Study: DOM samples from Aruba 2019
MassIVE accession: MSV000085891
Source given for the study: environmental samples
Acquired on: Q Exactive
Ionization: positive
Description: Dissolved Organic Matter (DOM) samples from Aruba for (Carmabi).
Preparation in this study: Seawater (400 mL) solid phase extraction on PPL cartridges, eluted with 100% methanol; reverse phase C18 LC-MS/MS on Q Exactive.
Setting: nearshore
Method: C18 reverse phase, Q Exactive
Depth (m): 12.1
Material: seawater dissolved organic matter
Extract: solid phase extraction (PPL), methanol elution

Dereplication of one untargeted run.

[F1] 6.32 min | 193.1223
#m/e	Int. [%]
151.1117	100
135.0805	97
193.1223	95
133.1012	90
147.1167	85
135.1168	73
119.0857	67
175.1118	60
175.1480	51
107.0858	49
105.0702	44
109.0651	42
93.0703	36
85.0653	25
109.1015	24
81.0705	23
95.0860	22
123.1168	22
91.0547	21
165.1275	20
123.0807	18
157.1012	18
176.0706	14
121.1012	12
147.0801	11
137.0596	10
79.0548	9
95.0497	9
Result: The ion is C12H17O2+. Estimated probability 1.00.

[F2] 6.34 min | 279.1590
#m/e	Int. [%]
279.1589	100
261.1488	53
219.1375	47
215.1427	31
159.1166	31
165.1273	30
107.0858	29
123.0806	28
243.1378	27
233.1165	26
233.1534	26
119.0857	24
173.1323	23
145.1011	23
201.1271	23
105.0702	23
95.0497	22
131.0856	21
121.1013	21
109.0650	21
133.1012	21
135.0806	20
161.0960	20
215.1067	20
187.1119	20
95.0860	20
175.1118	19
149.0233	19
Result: The ion is C16H23O4+. Estimated probability 1.00.

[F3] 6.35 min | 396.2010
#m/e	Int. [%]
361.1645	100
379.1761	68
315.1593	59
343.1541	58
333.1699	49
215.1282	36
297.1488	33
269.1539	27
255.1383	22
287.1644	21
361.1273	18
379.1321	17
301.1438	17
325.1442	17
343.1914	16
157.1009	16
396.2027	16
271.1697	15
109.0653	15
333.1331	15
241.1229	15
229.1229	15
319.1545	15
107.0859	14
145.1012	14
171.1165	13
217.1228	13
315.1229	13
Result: C20H30NO7+; most likely C20H26O7 as [M+NH4]+. No structure assigned. Estimated probability 0.96.

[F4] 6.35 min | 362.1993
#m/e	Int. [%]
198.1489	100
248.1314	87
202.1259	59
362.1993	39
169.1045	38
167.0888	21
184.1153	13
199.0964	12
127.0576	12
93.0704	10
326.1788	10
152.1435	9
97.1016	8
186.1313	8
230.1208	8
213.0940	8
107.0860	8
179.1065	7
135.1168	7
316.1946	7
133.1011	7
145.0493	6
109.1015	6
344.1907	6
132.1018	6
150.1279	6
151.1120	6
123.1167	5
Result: C17H32NO5S+; most likely C17H31NO5S as [M+H]+. No structure assigned. Class: Carboxylic acids and derivatives. Estimated probability 0.85.

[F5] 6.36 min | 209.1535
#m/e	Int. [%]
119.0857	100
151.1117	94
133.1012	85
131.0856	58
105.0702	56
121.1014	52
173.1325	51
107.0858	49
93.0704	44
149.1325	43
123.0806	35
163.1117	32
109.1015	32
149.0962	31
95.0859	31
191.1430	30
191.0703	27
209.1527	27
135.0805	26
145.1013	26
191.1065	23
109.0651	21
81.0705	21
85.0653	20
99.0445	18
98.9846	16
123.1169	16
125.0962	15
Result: The ion is C13H21O2+. Estimated probability 1.00.

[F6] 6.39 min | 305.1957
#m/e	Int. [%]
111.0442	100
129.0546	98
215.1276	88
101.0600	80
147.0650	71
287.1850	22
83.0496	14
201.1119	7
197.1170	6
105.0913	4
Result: C15H29O6+; most likely C15H28O6 as [M+H]+. No structure assigned. Estimated probability 1.00.
Candidates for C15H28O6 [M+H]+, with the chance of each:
  CC(C)(CO)COC(=O)CCCCC(=O)OCCCCO (in silico) 0.09
  O=C(CCCCC(=O)OCCCCCO)OCCCCO (in silico) 0.06
  something else 0.85

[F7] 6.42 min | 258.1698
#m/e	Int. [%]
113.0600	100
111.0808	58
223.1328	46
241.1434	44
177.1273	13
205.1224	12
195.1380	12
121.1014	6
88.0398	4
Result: The ion is C13H24NO4+. Estimated probability 1.00.

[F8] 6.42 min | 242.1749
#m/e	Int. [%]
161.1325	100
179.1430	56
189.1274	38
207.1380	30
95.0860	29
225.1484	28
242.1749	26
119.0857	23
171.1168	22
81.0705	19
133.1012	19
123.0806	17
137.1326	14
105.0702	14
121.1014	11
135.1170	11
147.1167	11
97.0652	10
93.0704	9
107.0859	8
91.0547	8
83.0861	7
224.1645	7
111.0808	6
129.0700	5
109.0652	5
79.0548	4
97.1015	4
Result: The ion is C13H24NO3+. Estimated probability 0.99.

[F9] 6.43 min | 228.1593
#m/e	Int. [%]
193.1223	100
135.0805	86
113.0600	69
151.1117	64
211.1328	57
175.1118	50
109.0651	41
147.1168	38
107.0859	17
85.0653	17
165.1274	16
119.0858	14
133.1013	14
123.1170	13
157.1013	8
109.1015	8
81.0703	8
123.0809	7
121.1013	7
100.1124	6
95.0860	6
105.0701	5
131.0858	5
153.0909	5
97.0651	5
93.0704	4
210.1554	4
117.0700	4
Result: The ion is C12H22NO3+. Estimated probability 1.00.

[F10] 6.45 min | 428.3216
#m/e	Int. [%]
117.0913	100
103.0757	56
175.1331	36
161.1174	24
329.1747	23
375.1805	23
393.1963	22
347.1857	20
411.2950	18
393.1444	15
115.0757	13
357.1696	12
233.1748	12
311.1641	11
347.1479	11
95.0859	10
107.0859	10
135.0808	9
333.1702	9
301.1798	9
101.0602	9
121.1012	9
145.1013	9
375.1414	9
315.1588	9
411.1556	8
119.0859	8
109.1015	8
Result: C20H46NO8+; most likely C20H42O8 as [M+NH4]+. No structure assigned. Estimated probability 0.95.

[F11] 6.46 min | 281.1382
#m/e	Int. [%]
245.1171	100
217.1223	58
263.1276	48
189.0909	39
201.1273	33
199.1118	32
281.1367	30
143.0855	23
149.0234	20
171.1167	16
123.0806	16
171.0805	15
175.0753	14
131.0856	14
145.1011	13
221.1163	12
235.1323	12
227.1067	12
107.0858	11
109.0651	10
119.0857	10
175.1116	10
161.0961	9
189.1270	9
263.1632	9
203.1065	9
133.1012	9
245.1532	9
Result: C15H21O5+; most likely C15H20O5 as [M+H]+. No structure assigned. Estimated probability 0.92.

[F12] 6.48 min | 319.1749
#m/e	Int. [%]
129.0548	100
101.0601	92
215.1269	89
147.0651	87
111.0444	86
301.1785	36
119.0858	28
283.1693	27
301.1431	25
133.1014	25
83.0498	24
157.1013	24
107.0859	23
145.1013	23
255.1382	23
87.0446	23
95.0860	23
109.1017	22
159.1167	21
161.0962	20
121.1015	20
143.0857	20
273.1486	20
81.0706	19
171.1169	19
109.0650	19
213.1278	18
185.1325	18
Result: Fragments: 129.0548 C6H9O3+, 101.0601 C5H9O2+. C15H27O7+; most likely C15H26O7 as [M+H]+. No structure assigned. Estimated probability 0.92.

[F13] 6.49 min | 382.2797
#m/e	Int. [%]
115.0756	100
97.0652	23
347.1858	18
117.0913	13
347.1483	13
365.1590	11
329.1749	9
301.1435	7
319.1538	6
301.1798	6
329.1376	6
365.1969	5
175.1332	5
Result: Fragment formulas: 115.0756 C6H11O2+, 97.0652 C6H9O+. C18H40NO7+; most likely C18H36O7 as [M+NH4]+. No structure assigned. Estimated probability 0.97.

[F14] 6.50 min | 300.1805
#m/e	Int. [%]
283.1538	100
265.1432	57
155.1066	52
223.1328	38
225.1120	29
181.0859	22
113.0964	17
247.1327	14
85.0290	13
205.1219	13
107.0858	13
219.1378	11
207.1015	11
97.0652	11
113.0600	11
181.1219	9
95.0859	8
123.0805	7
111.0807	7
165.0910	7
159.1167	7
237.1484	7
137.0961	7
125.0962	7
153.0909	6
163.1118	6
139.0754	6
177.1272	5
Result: C15H26NO5+; most likely C15H22O5 as [M+NH4]+. No structure assigned. Estimated probability 0.99.

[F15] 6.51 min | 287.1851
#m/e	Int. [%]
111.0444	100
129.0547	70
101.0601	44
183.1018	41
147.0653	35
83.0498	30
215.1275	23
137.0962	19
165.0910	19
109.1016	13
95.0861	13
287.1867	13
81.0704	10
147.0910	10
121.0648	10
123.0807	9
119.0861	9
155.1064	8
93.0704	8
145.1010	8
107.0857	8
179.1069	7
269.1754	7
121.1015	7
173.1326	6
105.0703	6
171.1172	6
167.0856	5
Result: Main product ions: 183.1018 C10H15O3+, 129.0547 C6H9O3+, 111.0444 C6H7O2+, 101.0601 C5H9O2+. The ion is C15H27O5+. Estimated probability 0.99.

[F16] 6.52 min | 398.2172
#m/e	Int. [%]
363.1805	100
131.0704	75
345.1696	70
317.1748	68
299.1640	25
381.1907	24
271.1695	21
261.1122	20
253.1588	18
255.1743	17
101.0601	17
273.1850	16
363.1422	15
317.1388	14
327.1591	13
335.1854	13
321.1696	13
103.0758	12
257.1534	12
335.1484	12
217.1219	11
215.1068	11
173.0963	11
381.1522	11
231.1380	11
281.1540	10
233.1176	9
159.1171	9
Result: Assigned ions: 363.1805 C20H27O6+, 345.1696 C20H25O5+, 317.1748 C19H25O4+, 131.0704 C6H11O3+. C20H32NO7+; most likely C20H28O7 as [M+NH4]+. No structure assigned. Estimated probability 0.97.

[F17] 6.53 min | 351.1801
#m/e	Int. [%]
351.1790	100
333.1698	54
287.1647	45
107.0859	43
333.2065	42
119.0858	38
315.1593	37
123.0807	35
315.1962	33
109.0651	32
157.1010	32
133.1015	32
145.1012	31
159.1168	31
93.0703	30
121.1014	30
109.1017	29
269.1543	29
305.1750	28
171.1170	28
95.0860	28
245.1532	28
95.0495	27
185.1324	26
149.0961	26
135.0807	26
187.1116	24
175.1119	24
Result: Fragments: 333.1698 C19H25O5+, 287.1647 C18H23O3+, 119.0858 C9H11+, 107.0859 C8H11+. C19H27O6+; most likely C19H26O6 as [M+H]+. No structure assigned. Estimated probability 0.93.

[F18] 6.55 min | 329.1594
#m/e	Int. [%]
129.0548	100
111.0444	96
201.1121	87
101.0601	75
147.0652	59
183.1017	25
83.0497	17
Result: The ion is C16H25O7+. Estimated probability 0.99.
Candidates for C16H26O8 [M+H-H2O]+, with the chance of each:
  6-[4-(5-carboxypentanoyloxy)butoxy]-6-oxohexanoic acid, O=C(O)CCCCC(=O)OCCCCOC(=O)CCCCC(=O)O 0.31
  6-[3-(5-carboxypentanoyloxy)butoxy]-6-oxohexanoic acid, CC(CCOC(=O)CCCCC(=O)O)OC(=O)CCCCC(=O)O 0.12
  CC(COC(=O)CCCCC(=O)O)COC(=O)CCCCC(=O)O 0.12
  something else 0.45

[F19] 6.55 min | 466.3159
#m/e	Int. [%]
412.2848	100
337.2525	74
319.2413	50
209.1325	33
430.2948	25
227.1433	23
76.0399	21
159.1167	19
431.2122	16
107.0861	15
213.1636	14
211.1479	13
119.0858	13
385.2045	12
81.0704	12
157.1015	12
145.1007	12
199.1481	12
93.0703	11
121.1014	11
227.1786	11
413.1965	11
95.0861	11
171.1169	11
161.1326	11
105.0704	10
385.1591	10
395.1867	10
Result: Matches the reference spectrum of glycocholic acid. Formula C26H43NO6, ion [M+H]+, structure CC(CCC(=O)NCC(=O)O)C1CCC2C3C(O)CC4CC(O)CCC4(C)C3CC(O)C12C.

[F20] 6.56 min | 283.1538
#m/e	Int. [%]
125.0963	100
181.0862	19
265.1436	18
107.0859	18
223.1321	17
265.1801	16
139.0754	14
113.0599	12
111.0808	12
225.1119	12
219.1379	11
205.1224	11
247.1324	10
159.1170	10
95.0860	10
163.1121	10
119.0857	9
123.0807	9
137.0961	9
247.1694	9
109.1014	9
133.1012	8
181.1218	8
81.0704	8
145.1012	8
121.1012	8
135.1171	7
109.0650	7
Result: The ion is C15H23O5+. Estimated probability 1.00.

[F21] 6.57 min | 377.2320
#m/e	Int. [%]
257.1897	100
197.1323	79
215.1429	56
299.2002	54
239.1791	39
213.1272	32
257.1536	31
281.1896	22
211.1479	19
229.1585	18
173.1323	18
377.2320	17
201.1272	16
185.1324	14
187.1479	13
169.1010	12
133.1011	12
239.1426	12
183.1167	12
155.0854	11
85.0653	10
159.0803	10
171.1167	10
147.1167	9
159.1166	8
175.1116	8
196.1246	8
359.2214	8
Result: The ion is C22H33O5+. Estimated probability 1.00.

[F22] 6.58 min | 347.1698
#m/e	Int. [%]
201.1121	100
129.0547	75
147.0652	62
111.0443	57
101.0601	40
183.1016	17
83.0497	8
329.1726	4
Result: The ion is C16H27O8+. Estimated probability 1.00.
